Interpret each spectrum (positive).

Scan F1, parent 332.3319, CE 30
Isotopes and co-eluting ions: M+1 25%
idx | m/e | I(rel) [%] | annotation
1 | 58.065 | 12 | C3H8N+
2 | 83.079 | 1 | 
3 | 83.085 | 1 | 
4 | 91.054 | 30 | C7H7+
5 | 119.086 | 15 | C9H11+
6 | 136.112 | 2 | C9H14N+ (loss of C14H28)
7 | 212.238 | 2 | C14H30N+ (loss of C9H12)
8 | 240.269 | 18 | C16H34N+ (loss of C7H8)
9 | 300.143 | 2 | 
10 | 332.332 | 100 | C23H42N+ precursor
Result: Ion formula probably C23H42N+. (p = 0.79). Observed at 105 s.

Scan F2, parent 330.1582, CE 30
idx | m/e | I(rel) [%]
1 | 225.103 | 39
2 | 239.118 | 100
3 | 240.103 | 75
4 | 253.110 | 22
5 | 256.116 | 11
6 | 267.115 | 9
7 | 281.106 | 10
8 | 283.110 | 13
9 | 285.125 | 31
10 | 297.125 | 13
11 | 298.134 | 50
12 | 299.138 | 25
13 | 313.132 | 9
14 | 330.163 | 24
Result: Not annotated. Observed at 107 s.

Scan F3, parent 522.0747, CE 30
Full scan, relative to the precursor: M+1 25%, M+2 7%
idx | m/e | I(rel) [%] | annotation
1 | 123.044 | 58 | C7H7O2+
2 | 137.060 | 49 | C8H9O2+
3 | 175.076 | 52 | C11H11O2+
4 | 187.076 | 13 | C12H11O2+
5 | 189.091 | 22 | C12H13O2+
6 | 203.001 | 100 | C7H7O5S+
7 | 217.017 | 15 | C8H9O5S+
8 | 255.033 | 16 | C11H11O5S+
9 | 271.027 | 12 | C11H11O6S+
10 | 297.113 | 13 | C18H17O4+
11 | 301.039 | 19 | C12H13O7S+
12 | 327.123 | 12 | 
13 | 377.069 | 20 | C18H17O7S+ (loss of CH7NO5S)
14 | 407.080 | 47 | 
Result: Likely formula C19H20O12S2 ([M+NH4]+, ion C19H24NO12S2+). Likely class: Furanoid lignans. (p = 0.97). Observed at 107 s.
Structure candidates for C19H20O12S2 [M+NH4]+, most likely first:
  COc1cc(C2OCC3C(c4ccc(OS(=O)(=O)O)c(O)c4)OCC23)ccc1OS(=O)(=O)O (in silico), p=0.09
  COc1cc(C2OCC3C(c4ccc(O)c(OS(=O)(=O)O)c4)OCC23)ccc1OS(=O)(=O)O (in silico), p=0.06
  other, p=0.85

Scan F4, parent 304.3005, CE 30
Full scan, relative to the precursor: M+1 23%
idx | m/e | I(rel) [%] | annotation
1 | 58.065 | 12 | C3H8N+
2 | 76.072 | 1 | 
3 | 76.077 | 1 | 
4 | 91.054 | 36 | C7H7+
5 | 136.113 | 1 | 
6 | 181.106 | 1 | 
7 | 203.071 | 1 | 
8 | 212.238 | 23 | C14H30N+ (loss of C7H8)
9 | 304.301 | 100 | C21H38N+ precursor
Result: Composition C21H38N+; not identified further. (p = 1.00). Observed at 108 s.

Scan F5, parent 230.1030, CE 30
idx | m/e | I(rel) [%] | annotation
1 | 81.034 | 4 | 
2 | 81.917 | 2 | 
3 | 86.060 | 100 | C4H8NO+ (loss of C6H8O4)
4 | 98.060 | 5 | C5H8NO+ (loss of C5H8O4)
5 | 99.044 | 17 | C5H7O2+ (loss of C5H9NO3)
6 | 117.055 | 30 | C5H9O3+ (loss of C5H7NO2)
7 | 124.087 | 5 | 
8 | 148.087 | 3 | 
9 | 166.087 | 14 | C9H12NO2+ (loss of CH2O2 + H2O)
10 | 184.098 | 4 | 
11 | 202.109 | 19 | C9H16NO4+ (loss of CO)
12 | 212.092 | 5 | C10H14NO4+ (loss of H2O)
13 | 230.103 | 55 | C10H16NO5+ precursor
Result: Composition C10H16NO5+; not identified further. (p = 0.98). Observed at 109 s.

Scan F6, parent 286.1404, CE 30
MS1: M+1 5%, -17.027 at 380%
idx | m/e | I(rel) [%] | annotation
1 | 197.093 | 7 | C9H13N2O3+ (loss of C3H7NO2)
2 | 200.991 | 1 | 
3 | 211.108 | 53 | C10H15N2O3+ (loss of C2H5NO2)
4 | 244.118 | 3 | 
5 | 269.089 | 1 | 
6 | 269.114 | 100 | C12H17N2O5+ (loss of NH3)
Result: Composition C12H20N3O5+; not identified further. (p = 0.97). Observed at 112 s.

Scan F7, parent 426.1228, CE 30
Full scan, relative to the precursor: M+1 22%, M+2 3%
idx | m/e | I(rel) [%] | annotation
1 | 137.060 | 3 | 
2 | 165.115 | 3 | 
3 | 210.113 | 20 | C11H16NO3+
4 | 345.158 | 5 | 
5 | 346.166 | 100 | C19H24NO5+ (loss of SO3)
6 | 426.120 | 8 | C19H24NO8S+ precursor
Result: The ion is best explained as C19H24NO8S+. Observed at 112 s.

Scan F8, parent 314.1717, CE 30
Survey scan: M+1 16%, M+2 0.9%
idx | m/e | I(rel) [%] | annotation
1 | 183.113 | 2 | 
2 | 197.092 | 6 | C9H13N2O3+ (loss of C5H11NO2)
3 | 211.108 | 48 | C10H15N2O3+ (loss of C4H9NO2)
4 | 269.114 | 100 | C12H17N2O5+ (loss of C2H7N)
Result: Composition C14H24N3O5+; not identified further. (p = 0.95). Observed at 114 s.

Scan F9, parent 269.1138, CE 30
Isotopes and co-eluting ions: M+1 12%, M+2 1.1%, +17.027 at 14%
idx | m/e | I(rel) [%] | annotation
1 | 56.050 | 3 | 
2 | 82.065 | 2 | 
3 | 114.055 | 7 | C5H8NO2+ (loss of C7H9NO3)
4 | 128.071 | 3 | 
5 | 139.087 | 2 | 
6 | 140.071 | 1 | 
7 | 142.087 | 6 | C7H12NO2+ (loss of C5H5NO3)
8 | 183.113 | 7 | C9H15N2O2+ (loss of C3H2O3)
9 | 185.092 | 2 | 
10 | 193.098 | 1 | 
11 | 197.093 | 15 | C9H13N2O3+ (loss of C3H4O2)
12 | 211.108 | 100 | C10H15N2O3+ (loss of C2H2O2)
13 | 223.108 | 3 | 
14 | 269.114 | 64 | C12H17N2O5+ precursor
Result: Composition C12H17N2O5+; not identified further. (p = 0.98). Observed at 115 s.

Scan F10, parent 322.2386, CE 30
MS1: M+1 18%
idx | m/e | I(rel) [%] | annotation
1 | 86.060 | 5 | C4H8NO+
2 | 104.071 | 7 | C4H10NO2+
3 | 219.175 | 100 | C15H23O+ (loss of C4H9NO2)
4 | 322.239 | 4 | C19H32NO3+ precursor
Result: Composition C19H32NO3+; not identified further. (p = 0.99). Observed at 115 s.

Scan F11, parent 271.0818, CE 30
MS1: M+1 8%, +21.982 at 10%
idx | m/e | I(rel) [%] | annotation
1 | 101.024 | 18 | C4H5O3+ (loss of C8H10O4)
2 | 123.044 | 71 | C7H7O2+ (loss of C5H8O5)
3 | 153.056 | 27 | 
4 | 165.055 | 100 | C9H9O3+ (loss of C3H6O4)
5 | 179.071 | 43 | C10H11O3+ (loss of C2H4O4)
6 | 183.066 | 58 | C9H11O4+ (loss of C3H4O3)
7 | 193.050 | 40 | C10H9O4+ (loss of C2H6O3)
8 | 207.066 | 52 | C11H11O4+ (loss of CH2O2 + H2O)
9 | 211.061 | 19 | C10H11O5+ (loss of C2H4O2)
10 | 213.112 | 32 | 
11 | 225.076 | 77 | C11H13O5+ (loss of CH2O2)
12 | 235.061 | 72 | C12H11O5+ (loss of 2 H2O)
13 | 253.071 | 74 | C12H13O6+ (loss of H2O)
14 | 256.122 | 39 | 
Result: Likely formula C12H14O7 ([M+H]+, ion C12H15O7+). (p = 0.78). Observed at 116 s.

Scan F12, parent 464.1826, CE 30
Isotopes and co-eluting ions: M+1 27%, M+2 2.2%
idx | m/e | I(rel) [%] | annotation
1 | 164.071 | 15 | C9H10NO2+
2 | 231.114 | 12 | C13H15N2O2+
3 | 234.077 | 40 | C12H12NO4+
4 | 255.114 | 15 | C15H15N2O2+
5 | 257.129 | 9 | C15H17N2O2+
6 | 283.108 | 39 | C16H15N2O3+ (loss of C9H11NO3)
7 | 332.140 | 6 | C20H18N3O2+ (loss of C5H8O4)
8 | 341.113 | 4 | C18H17N2O5+ (loss of C7H9NO)
9 | 345.148 | 6 | 
10 | 391.153 | 11 | C22H21N3O4+•
11 | 404.161 | 100 | C23H22N3O4+ (loss of C2H4O2)
12 | 420.190 | 5 | 
13 | 446.173 | 9 | C25H24N3O5+ (loss of H2O)
14 | 464.182 | 86 | C25H26N3O6+ precursor
Result: Likely formula C25H25N3O6 ([M+H]+, ion C25H26N3O6+). Likely class: Tetrapyrroles and derivatives. (p = 0.97). Observed at 117 s.

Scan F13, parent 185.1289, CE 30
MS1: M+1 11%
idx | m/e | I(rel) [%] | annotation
1 | 98.060 | 4 | 
2 | 100.076 | 6 | C5H10NO+ (loss of C4H7NO)
3 | 125.108 | 27 | C7H13N2+ (loss of C2H4O2)
4 | 126.092 | 100 | C7H12NO+ (loss of C2H5NO)
5 | 126.114 | 1 | 
6 | 143.118 | 17 | C7H15N2O+ (loss of C2H2O)
7 | 167.119 | 2 | 
8 | 170.080 | 2 | 
9 | 185.129 | 31 | C9H17N2O2+ precursor
Result: Composition C9H17N2O2+; not identified further. Likely class: Pyrrolidines. (p = 1.00). Observed at 117 s.

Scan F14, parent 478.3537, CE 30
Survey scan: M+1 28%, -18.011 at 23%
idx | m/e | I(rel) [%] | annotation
1 | 86.060 | 9 | C4H8NO+
2 | 104.071 | 39 | C4H10NO2+
3 | 135.117 | 3 | 
4 | 186.113 | 9 | C9H16NO3+
5 | 215.180 | 8 | C16H23+
6 | 297.124 | 4 | 
7 | 321.258 | 11 | 
8 | 339.269 | 15 | 
9 | 343.128 | 8 | 
10 | 424.323 | 17 | C28H42NO2+ (loss of 3 H2O)
11 | 442.332 | 100 | C28H44NO3+ (loss of 2 H2O)
12 | 450.204 | 23 | 
13 | 460.186 | 18 | 
14 | 460.342 | 17 | C28H46NO4+ (loss of H2O)
Result: Likely formula C28H47NO5 ([M+H]+, ion C28H48NO5+). (p = 0.92). Observed at 121 s.

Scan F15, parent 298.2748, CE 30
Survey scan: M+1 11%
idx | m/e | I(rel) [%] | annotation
1 | 60.081 | 1 | 
2 | 69.070 | 2 | 
3 | 73.029 | 79 | C3H5O2+
4 | 79.054 | 2 | 
5 | 89.066 | 1 | 
6 | 95.085 | 3 | 
7 | 99.044 | 3 | 
8 | 109.101 | 2 | 
9 | 151.149 | 2 | 
10 | 152.822 | 2 | 
11 | 239.201 | 100 | C15H27O2+ (loss of C3H9N)
12 | 298.275 | 87 | C18H36NO2+ precursor
Result: Likely formula C18H36NO2 ([M]+, ion C18H36NO2+). (p = 0.92). Observed at 121 s.

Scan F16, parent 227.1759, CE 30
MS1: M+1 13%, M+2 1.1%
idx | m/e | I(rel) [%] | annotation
1 | 55.055 | 3 | 
2 | 83.086 | 4 | C6H11+ (loss of C6H12N2O2)
3 | 100.112 | 100 | C6H14N+ (loss of C6H9NO2)
4 | 117.139 | 2 | 
5 | 139.087 | 1 | 
6 | 209.165 | 29 | C12H21N2O+ (loss of H2O)
7 | 227.176 | 59 | C12H23N2O2+ precursor
Result: Composition C12H23N2O2+; not identified further. (p = 1.00). Observed at 125 s.

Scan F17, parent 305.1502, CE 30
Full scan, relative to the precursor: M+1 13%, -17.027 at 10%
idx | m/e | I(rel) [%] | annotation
1 | 154.087 | 2 | 
2 | 160.076 | 100 | C10H10NO+ (loss of C6H11NO3)
3 | 180.102 | 7 | C10H14NO2+ (loss of C6H7NO2)
4 | 259.144 | 1 | 
5 | 269.129 | 5 | C16H17N2O2+ (loss of 2 H2O)
6 | 287.140 | 36 | C16H19N2O3+ (loss of H2O)
7 | 305.150 | 6 | C16H21N2O4+ precursor
Result: Likely formula C16H20N2O4 ([M+H]+, ion C16H21N2O4+). (p = 0.99). Observed at 126 s.
Structure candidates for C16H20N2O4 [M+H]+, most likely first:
  O=C(O)CCCCC(=O)NCCc1c[nH]c2ccc(O)cc12 (in silico), p=0.20
  other, p=0.80

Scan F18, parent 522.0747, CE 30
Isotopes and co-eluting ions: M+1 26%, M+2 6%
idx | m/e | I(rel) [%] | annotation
1 | 123.044 | 59 | C7H7O2+
2 | 137.060 | 55 | C8H9O2+
3 | 161.060 | 18 | C10H9O2+
4 | 175.076 | 46 | C11H11O2+
5 | 187.076 | 20 | C12H11O2+
6 | 189.092 | 24 | C12H13O2+
7 | 203.002 | 100 | C7H7O5S+
8 | 217.018 | 19 | C8H9O5S+
9 | 297.113 | 11 | C18H17O4+
10 | 301.040 | 19 | 
11 | 309.113 | 12 | 
12 | 327.123 | 12 | 
13 | 377.069 | 20 | C18H17O7S+ (loss of CH7NO5S)
14 | 407.080 | 48 | 
Result: Likely formula C19H20O12S2 ([M+NH4]+, ion C19H24NO12S2+). Likely class: Furanoid lignans. (p = 0.98). Observed at 133 s.
Structure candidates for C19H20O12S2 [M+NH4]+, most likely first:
  COc1cc(C2OCC3C(c4ccc(OS(=O)(=O)O)c(O)c4)OCC23)ccc1OS(=O)(=O)O (in silico), p=0.09
  COc1cc(C2OCC3C(c4ccc(O)c(OS(=O)(=O)O)c4)OCC23)ccc1OS(=O)(=O)O (in silico), p=0.06
  other, p=0.85

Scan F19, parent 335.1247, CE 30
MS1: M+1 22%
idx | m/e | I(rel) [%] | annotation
1 | 164.071 | 6 | C9H10NO2+ (loss of C7H9NO4)
2 | 166.050 | 4 | 
3 | 182.081 | 7 | C9H12NO3+ (loss of C7H7NO3)
4 | 230.081 | 5 | C13H12NO3+ (loss of C3H7NO3)
5 | 233.093 | 6 | C12H13N2O3+ (loss of C4H6O3)
6 | 247.108 | 4 | 
7 | 248.092 | 3 | 
8 | 258.076 | 3 | 
9 | 263.104 | 6 | C13H15N2O4+ (loss of C3H4O2)
10 | 275.104 | 38 | C14H15N2O4+ (loss of C2H4O2)
11 | 276.087 | 6 | C14H14NO5+ (loss of C2H5NO)
12 | 293.114 | 92 | C14H17N2O5+ (loss of C2H2O)
13 | 317.114 | 100 | C16H17N2O5+ (loss of H2O)
14 | 335.124 | 84 | C16H19N2O6+ precursor
Result: Composition C16H19N2O6+; not identified further. (p = 0.99). Observed at 134 s.

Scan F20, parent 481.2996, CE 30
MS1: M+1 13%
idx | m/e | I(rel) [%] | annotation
1 | 81.070 | 18 | C6H9+
2 | 95.086 | 23 | C7H11+
3 | 107.086 | 11 | C8H11+
4 | 109.101 | 27 | C8H13+
5 | 121.102 | 11 | C9H13+
6 | 135.117 | 19 | C10H15+
7 | 201.164 | 19 | C15H21+
8 | 203.180 | 17 | C15H23+
9 | 215.180 | 32 | C16H23+
10 | 257.228 | 17 | C19H29+
11 | 365.321 | 10 | 
12 | 383.332 | 100 | C27H43O+ (loss of H2O4S)
13 | 401.341 | 93 | C27H45O2+ (loss of SO3)
14 | 481.300 | 18 | C27H45O5S+ precursor
Result: Ion formula probably C27H45O5S+. (p = 0.67). Observed at 135 s.

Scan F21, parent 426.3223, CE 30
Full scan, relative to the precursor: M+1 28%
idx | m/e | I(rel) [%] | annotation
1 | 145.101 | 2 | C11H13+
2 | 147.117 | 2 | C11H15+
3 | 159.117 | 3 | C12H15+
4 | 199.149 | 2 | C15H19+
5 | 209.133 | 2 | C16H17+
6 | 213.164 | 5 | C16H21+
7 | 227.143 | 2 | C16H19O+ (loss of C8H25NO4)
8 | 227.180 | 3 | C17H23+ (loss of C7H21NO5)
9 | 245.154 | 5 | 
10 | 247.169 | 2 | 
11 | 319.242 | 3 | 
12 | 337.252 | 6 | C24H33O+ (loss of H11NO4)
13 | 355.264 | 100 | C24H35O2+ (loss of H9NO3)
14 | 373.274 | 33 | C24H37O3+ (loss of 2 H2O + NH3)
Result: [M+NH4]+ of cholic acid (C24H40O5); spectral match. CC(CCC(=O)O)C1CCC2C3C(O)CC4CC(O)CCC4(C)C3CC(O)C12C. Observed at 136 s.

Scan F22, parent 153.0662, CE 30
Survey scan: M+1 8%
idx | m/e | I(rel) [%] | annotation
1 | 110.060 | 1 | C6H8NO+ (loss of HNCO)
2 | 126.055 | 1 | C6H8NO2+ (loss of HCN)
3 | 136.039 | 1 | C7H6NO2+ (loss of NH3)
4 | 153.066 | 100 | C7H9N2O2+ precursor
Result: Likely formula C7H8N2O2 ([M+H]+, ion C7H9N2O2+). (p = 0.92). Observed at 137 s.
Structure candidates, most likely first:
  N1-Methyl-2-pyridone-5-carboxamide, Cn1cc(C(N)=O)ccc1=O as [M+H]+, p=0.48
  5-hydroxy-1-methylpyridin-1-ium-3-carboxamide, C[n+]1cc(O)cc(C(N)=O)c1 as [M]+, p=0.05
  other, p=0.47

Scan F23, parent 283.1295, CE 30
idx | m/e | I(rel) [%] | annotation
1 | 68.050 | 7 | C4H6N+
2 | 89.060 | 2 | C4H9O2+ (loss of C9H10N2O3)
3 | 100.039 | 4 | C4H6NO2+ (loss of C9H13NO3)
4 | 122.060 | 2 | C7H8NO+ (loss of C6H11NO4)
5 | 133.087 | 2 | C6H13O3+ (loss of C7H6N2O2)
6 | 140.071 | 17 | C7H10NO2+ (loss of C6H9NO3)
7 | 142.086 | 5 | C7H12NO2+ (loss of C6H7NO3)
8 | 195.113 | 6 | C10H15N2O2+ (loss of C3H4O3)
9 | 222.751 | 1 | 
10 | 223.108 | 35 | C11H15N2O3+ (loss of C2H4O2)
11 | 227.103 | 10 | C10H15N2O4+ (loss of C3H4O)
12 | 241.100 | 1 | 
13 | 255.099 | 4 | C11H15N2O5+ (loss of C2H4)
14 | 283.130 | 100 | C13H19N2O5+ precursor
Result: Composition C13H19N2O5+; not identified further. Likely class: Carboxylic acids and derivatives. (p = 0.98). Observed at 141 s.

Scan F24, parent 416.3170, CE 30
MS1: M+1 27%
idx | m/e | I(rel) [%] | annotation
1 | 76.039 | 88 | C2H6NO2+
2 | 81.070 | 12 | C6H9+
3 | 85.065 | 15 | C5H9O+
4 | 95.086 | 11 | C7H11+
5 | 107.086 | 10 | C8H11+
6 | 121.102 | 10 | C9H13+
7 | 135.117 | 15 | C10H15+
8 | 147.117 | 9 | C11H15+
9 | 149.133 | 12 | C11H17+
10 | 161.133 | 11 | C12H17+
11 | 213.164 | 12 | C16H21+
12 | 323.274 | 55 | C24H35+ (loss of C2H7NO3)
13 | 341.285 | 48 | C24H37O+ (loss of C2H5NO2)
14 | 416.317 | 100 | C26H42NO3+ precursor
Result: Composition C26H42NO3+; not identified further. Likely class: Steroids and steroid derivatives. Possibly formed in the source. (p = 1.00). Observed at 142 s.

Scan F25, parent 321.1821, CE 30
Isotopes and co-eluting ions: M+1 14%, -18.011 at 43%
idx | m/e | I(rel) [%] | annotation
1 | 68.954 | 7 | 
2 | 83.086 | 22 | C6H11+
3 | 108.081 | 33 | C7H10N+
4 | 126.092 | 43 | C7H12NO+ (loss of C10H13NO3)
5 | 150.092 | 66 | C9H12NO+ (loss of C8H13NO3)
6 | 168.102 | 100 | C9H14NO2+ (loss of C8H11NO2)
7 | 178.087 | 63 | C10H12NO2+ (loss of C7H13NO2)
8 | 196.098 | 32 | C10H14NO3+ (loss of C7H11NO)
9 | 246.093 | 7 | 
10 | 275.176 | 34 | C16H23N2O2+ (loss of CH2O2)
11 | 293.187 | 21 | C16H25N2O3+ (loss of CO)
12 | 303.137 | 7 | 
13 | 303.172 | 36 | C17H23N2O3+ (loss of H2O)
14 | 321.184 | 19 | C17H25N2O4+ precursor
Result: Likely formula C17H24N2O4 ([M+H]+, ion C17H25N2O4+). (p = 0.90). Observed at 142 s.

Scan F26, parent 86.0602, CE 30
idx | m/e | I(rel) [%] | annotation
1 | 58.066 | 2 | C3H8N+ (loss of CO)
2 | 69.034 | 5 | C4H5O+ (loss of NH3)
3 | 83.035 | 2 | 
4 | 86.060 | 100 | C4H8NO+ precursor
Result: Likely formula C4H7NO ([M+H]+, ion C4H8NO+). (p = 0.97). Observed at 143 s.
Structure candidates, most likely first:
  gamma-Aminobutyric acid, NCCCC(=O)O as [M+H-H2O]+, p=0.05
  2-Pyrrolidinone, OC1=NCCC1 as [M+H]+, p=0.03
  Methacrylamide, C=C(C)C(N)=O as [M+H]+, p=0.03
  other, p=0.89

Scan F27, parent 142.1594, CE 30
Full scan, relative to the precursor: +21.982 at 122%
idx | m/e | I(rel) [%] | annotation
1 | 86.097 | 100 | C5H12N+ (loss of C4H8)
2 | 96.053 | 43 | 
3 | 98.060 | 18 | 
Result: Composition C9H20N+; not identified further. (p = 1.00). Observed at 143 s.

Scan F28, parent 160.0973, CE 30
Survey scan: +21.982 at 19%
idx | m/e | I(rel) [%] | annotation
1 | 53.039 | 26 | C4H5+ (loss of C3H9NO3)
2 | 77.039 | 5 | C6H5+ (loss of CH9NO3)
3 | 81.034 | 1 | 
4 | 86.060 | 2 | 
5 | 95.049 | 100 | C6H7O+ (loss of CH7NO2)
6 | 97.056 | 4 | 
7 | 98.060 | 29 | C5H8NO+ (loss of C2H6O2)
8 | 105.045 | 36 | 
9 | 124.076 | 5 | C7H10NO+ (loss of 2 H2O)
10 | 142.087 | 53 | C7H12NO2+ (loss of H2O)
11 | 142.996 | 66 | 
12 | 160.097 | 21 | C7H14NO3+ precursor
Result: Likely formula C7H13NO3 ([M+H]+, ion C7H14NO3+). (p = 0.91). Observed at 144 s.
Structure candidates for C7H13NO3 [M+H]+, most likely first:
  calystegine A3, OC1CC2CCC(O)(N2)C1O, p=0.13
  8-azabicyclo[3.2.1]octane-1,2,7-triol, OC1CCC2CC(O)C1(O)N2, p=0.08
  other, p=0.79

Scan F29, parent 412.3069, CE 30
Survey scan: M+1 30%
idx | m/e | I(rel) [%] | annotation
1 | 51.019 | 2 | 
2 | 83.005 | 2 | 
3 | 142.828 | 2 | 
4 | 147.117 | 2 | 
5 | 159.118 | 2 | 
6 | 213.127 | 2 | 
7 | 213.164 | 4 | 
8 | 231.138 | 3 | 
9 | 259.210 | 2 | 
10 | 281.226 | 4 | 
11 | 323.237 | 11 | C23H31O+ (loss of H11NO4)
12 | 341.249 | 100 | C23H33O2+ (loss of H9NO3)
13 | 359.259 | 30 | C23H35O3+ (loss of 2 H2O + NH3)
Result: Composition C23H42NO5+; not identified further. (p = 0.99). Observed at 145 s.

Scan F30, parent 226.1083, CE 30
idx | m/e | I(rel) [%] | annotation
1 | 67.054 | 6 | C5H7+ (loss of C6H9NO4)
2 | 81.070 | 16 | C6H9+ (loss of C5H7NO4)
3 | 93.070 | 5 | C7H9+ (loss of C4H7NO4)
4 | 95.086 | 14 | C7H11+ (loss of C4H5NO4)
5 | 107.086 | 8 | C8H11+ (loss of C3H5NO4)
6 | 121.101 | 5 | C9H13+ (loss of C2H3NO4)
7 | 131.086 | 5 | C10H11+ (loss of CH5NO4)
8 | 163.149 | 7 | 
9 | 173.133 | 15 | 
10 | 180.175 | 6 | 
11 | 191.143 | 5 | 
12 | 208.097 | 4 | C11H14NO3+ (loss of H2O)
13 | 209.154 | 5 | 
14 | 226.108 | 100 | C11H16NO4+ precursor
Result: Composition C11H16NO4+; not identified further. (p = 0.92). Observed at 147 s.

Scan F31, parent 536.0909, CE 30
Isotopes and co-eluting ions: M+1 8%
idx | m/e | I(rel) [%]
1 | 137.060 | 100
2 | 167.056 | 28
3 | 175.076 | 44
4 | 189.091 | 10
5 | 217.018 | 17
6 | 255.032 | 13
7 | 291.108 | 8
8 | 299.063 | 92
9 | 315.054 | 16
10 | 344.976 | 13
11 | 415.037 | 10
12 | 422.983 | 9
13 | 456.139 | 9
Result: Unknown. Observed at 152 s.

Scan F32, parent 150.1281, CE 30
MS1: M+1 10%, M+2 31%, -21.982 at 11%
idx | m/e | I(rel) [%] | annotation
1 | 80.050 | 4 | C5H6N+ (loss of C5H10)
2 | 89.085 | 1 | 
3 | 107.074 | 1 | C7H9N+•
4 | 122.060 | 2 | 
5 | 150.128 | 100 | C10H16N+ precursor
Result: Composition C10H16N+; not identified further. Likely class: Pyridines and derivatives. (p = 1.00). Observed at 153 s.
Structure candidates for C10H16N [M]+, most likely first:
  1-pentylpyridin-1-ium, CCCCC[n+]1ccccc1, p=0.16
  1-(3-methylbutyl)pyridin-1-ium, CC(C)CC[n+]1ccccc1, p=0.10
  other, p=0.74

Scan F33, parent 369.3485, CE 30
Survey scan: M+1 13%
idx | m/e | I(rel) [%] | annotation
1 | 60.081 | 2 | 
2 | 83.049 | 17 | C5H7O+
3 | 100.076 | 96 | C5H10NO+
4 | 163.039 | 15 | 
5 | 310.275 | 82 | C19H36NO2+ (loss of C3H9N)
6 | 320.784 | 2 | 
7 | 369.348 | 100 | C22H45N2O2+ precursor
Result: Composition C22H45N2O2+; not identified further. (p = 0.98). Observed at 153 s.

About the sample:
Species: Homo sapiens
Instrument: Thermo Q Exactive Plus Orbitrap
Time: time point 12
Method: HILIC, positive mode
Material: jejunum lumen supernatant
Run details: factor: Time point 12
Title: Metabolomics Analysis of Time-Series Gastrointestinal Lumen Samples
